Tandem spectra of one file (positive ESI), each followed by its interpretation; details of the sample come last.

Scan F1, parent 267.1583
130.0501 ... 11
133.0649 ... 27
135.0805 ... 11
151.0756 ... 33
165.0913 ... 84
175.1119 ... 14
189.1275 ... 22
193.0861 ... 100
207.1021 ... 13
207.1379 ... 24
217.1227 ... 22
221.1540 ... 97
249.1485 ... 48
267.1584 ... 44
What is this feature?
The ion is C15H23O4+. Confidence 1.00. It comes off at 3.6 min.
Assigned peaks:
- 267.1584 C15H23O4+ precursor
- 249.1485 C15H21O3+
- 221.1540 C14H21O2+
- 217.1227 C14H17O2+
- 207.1379 C13H19O2+
- 207.1021 C12H15O3+
- 193.0861 C11H13O3+
- 189.1275 C13H17O+
- 175.1119 C12H15O+
- 165.0913 C10H13O2+
- 151.0756 C9H11O2+
- 135.0805 C9H11O+
- 133.0649 C9H9O+

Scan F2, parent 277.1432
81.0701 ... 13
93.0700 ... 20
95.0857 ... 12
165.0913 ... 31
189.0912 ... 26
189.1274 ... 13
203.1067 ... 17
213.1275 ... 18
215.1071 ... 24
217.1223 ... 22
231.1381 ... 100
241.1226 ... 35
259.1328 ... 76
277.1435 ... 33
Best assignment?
Likely formula C16H20O4 ([M+H]+, ion C16H21O4+). Confidence 0.82. It comes off at 3.6 min.
Chance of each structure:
- 21% CC1=C(C)C(=O)C(CCC2(C)CCC(=O)O2)=C(C)C1=O as [M+H]+
- 16% CC(=CCC1=C(C)C(=O)C(C)=C(C)C1=O)CCC(=O)O as [M+H]+
- 7% Tocopheronic acid, CC1=C(C)C(=O)C(CCC(C)(O)CCC(=O)O)=C(C)C1=O as [M+H-H2O]+
- 56% none of these
Assigned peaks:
- 277.1435 C16H21O4+ precursor
- 259.1328 C16H19O3+
- 241.1226 C16H17O2+
- 231.1381 C15H19O2+
- 217.1223 C14H17O2+
- 215.1071 C14H15O2+
- 213.1275 C15H17O+
- 203.1067 C13H15O2+
- 189.1274 C13H17O+
- 189.0912 C12H13O2+
- 165.0913 C10H13O2+
- 95.0857 C7H11+
- 93.0700 C7H9+
- 81.0701 C6H9+

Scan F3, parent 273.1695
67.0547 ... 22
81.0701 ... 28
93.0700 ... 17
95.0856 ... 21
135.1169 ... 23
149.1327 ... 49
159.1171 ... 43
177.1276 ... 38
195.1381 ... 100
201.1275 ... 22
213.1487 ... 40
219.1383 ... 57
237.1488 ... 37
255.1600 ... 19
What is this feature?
Likely formula C14H24O5 ([M+H]+, ion C14H25O5+). Confidence 0.88. It comes off at 3.6 min.
Chance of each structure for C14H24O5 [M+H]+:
- 34% 8-[5-(carboxymethyl)oxolan-2-yl]octanoic acid, O=C(O)CCCCCCCC1CCC(CC(=O)O)O1
- 66% none of these
Assigned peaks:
- 255.1600 C14H23O4+
- 237.1488 C14H21O3+
- 219.1383 C14H19O2+
- 213.1487 C12H21O3+
- 201.1275 C14H17O+
- 195.1381 C12H19O2+
- 177.1276 C12H17O+
- 159.1171 C12H15+
- 149.1327 C11H17+
- 135.1169 C10H15+
- 95.0856 C7H11+
- 93.0700 C7H9+
- 81.0701 C6H9+
- 67.0547 C5H7+

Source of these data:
Sample origin: Homo sapiens
Instrument: Q Exactive
Preparation in this study: Dry swabs extracted with ethanol-water (9:1) or methanol for urine, with sulfa drug internal standards; reverse-phase C18 LC-MS, positive electrospray, Q Exactive.
This injection: clinical group: healthy; material: urine; method: C18 positive ESI, Q Exactive; extract: methanol
Dataset: Amerindians UrbanizationGradient
Accession: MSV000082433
